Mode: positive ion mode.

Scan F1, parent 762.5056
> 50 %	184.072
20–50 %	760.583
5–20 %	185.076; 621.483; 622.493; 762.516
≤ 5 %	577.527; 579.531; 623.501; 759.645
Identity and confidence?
The ion is C43H73NO8P+. Confidence 0.98. Retention time: 10.3 min.
Peaks: m/z 622.493 C37H69NO4P+ | m/z 184.072 C5H15NO4P+

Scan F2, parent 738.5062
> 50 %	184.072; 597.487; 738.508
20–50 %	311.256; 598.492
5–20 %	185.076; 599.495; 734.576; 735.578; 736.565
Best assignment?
The ion is C41H73NO8P+. Likely class: Glycerophospholipids. Confidence 1.00. Retention time: 10.4 min.
Peaks: m/z 738.508 C41H73NO8P+ precursor | m/z 597.487 C39H65O4+ | m/z 311.256 C19H35O3+ | m/z 184.072 C5H15NO4P+

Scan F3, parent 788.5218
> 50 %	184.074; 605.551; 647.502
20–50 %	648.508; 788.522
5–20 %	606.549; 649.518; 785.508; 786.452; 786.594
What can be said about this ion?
The ion is C45H75NO8P+. Likely class: Glycerophospholipids. Confidence 0.92. Retention time: 10.4 min.
Peaks: m/z 788.522 C45H75NO8P+ precursor | m/z 649.518 C43H69O4+ | m/z 647.502 C43H67O4+

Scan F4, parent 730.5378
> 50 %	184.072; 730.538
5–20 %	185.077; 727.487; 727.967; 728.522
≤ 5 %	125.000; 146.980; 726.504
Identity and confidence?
C40H77NO8P+; most likely C40H76NO8P as [M+H]+. No structure assigned. Confidence 0.93. Retention time: 10.5 min.
Peaks: m/z 730.538 C40H77NO8P+ precursor | m/z 184.072 C5H15NO4P+ | m/z 125.000 C2H6O4P+

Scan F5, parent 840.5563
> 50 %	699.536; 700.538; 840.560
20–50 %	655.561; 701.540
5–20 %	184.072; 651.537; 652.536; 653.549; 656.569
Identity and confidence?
Level 4: C49H79NO8P+. Retention time: 10.9 min.
Peaks: m/z 700.538 C43H75NO4P+ | m/z 699.536 C47H71O4+ | m/z 655.561 C43H75O4+ | m/z 653.549 C43H73O4+ | m/z 184.072 C5H15NO4P+

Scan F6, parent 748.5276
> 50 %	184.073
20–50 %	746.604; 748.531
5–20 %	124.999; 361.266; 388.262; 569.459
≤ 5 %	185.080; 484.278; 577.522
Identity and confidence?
Best ion formula, uncertain: C43H75NO7P+. Likely class: Glycerophospholipids. Confidence 0.80. Retention time: 10.9 min.
Peaks: m/z 748.531 C43H75NO7P+ precursor | m/z 484.278 C25H43NO6P+ | m/z 185.080 C9H13O4+ | m/z 184.073 C5H15NO4P+ | m/z 124.999 C2H6O4P+

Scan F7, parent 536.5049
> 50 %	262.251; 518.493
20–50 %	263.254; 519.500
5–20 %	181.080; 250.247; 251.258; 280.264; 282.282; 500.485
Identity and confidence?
C34H66NO3+; most likely C34H65NO3 as [M+H]+. No structure assigned. Likely class: Sphingolipids. Confidence 0.96. Retention time: 11.6 min.
Peaks: m/z 518.493 C34H64NO2+ loss of H2O | m/z 280.264 C18H34NO+ | m/z 262.251 C18H32N+

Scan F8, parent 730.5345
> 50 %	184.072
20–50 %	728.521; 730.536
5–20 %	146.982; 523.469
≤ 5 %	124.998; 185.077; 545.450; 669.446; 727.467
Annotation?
C40H77NO8P+; most likely C40H76NO8P as [M+H]+. No structure assigned. Likely class: Glycerophospholipids. Confidence 0.95. Retention time: 11.6 min.
Peaks: m/z 730.536 C40H77NO8P+ precursor | m/z 523.469 C33H63O4+ | m/z 184.072 C5H15NO4P+

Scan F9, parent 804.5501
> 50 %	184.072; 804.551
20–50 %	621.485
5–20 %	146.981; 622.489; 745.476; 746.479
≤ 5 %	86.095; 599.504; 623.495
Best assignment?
The ion is C44H80NNaO8P+. Likely class: Glycerophospholipids. Confidence 0.98. Retention time: 11.7 min.
Peaks: m/z 804.551 C44H80NNaO8P+ precursor | m/z 745.476 C41H71NaO8P+ loss of C3H9N | m/z 146.981 C2H5NaO4P+ | m/z 86.095 C5H12N+

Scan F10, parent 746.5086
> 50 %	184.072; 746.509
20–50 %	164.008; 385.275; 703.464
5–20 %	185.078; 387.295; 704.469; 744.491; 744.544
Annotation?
The ion is C41H74NNaO7P+. Likely class: Glycerophospholipids. Another ion of the same compound would help confirm this. Confidence 0.92. Retention time: 11.7 min.
Peaks: m/z 746.509 C41H74NNaO7P+ precursor | m/z 703.464 C39H69NaO7P+ loss of C2H5N | m/z 164.008 C2H8NNaO4P+

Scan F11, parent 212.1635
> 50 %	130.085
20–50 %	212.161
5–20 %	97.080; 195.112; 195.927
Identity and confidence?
C12H22NO2+; most likely C12H21NO2 as [M+H]+. No structure assigned. Confidence 0.90. Retention time: 11.9 min.
Peaks: m/z 212.161 C12H22NO2+ precursor | m/z 130.085 C6H12NO2+ loss of C6H10

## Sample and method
Species: Mus musculus
Instrument: maXis
Health: autism spectrum disorder model
Project: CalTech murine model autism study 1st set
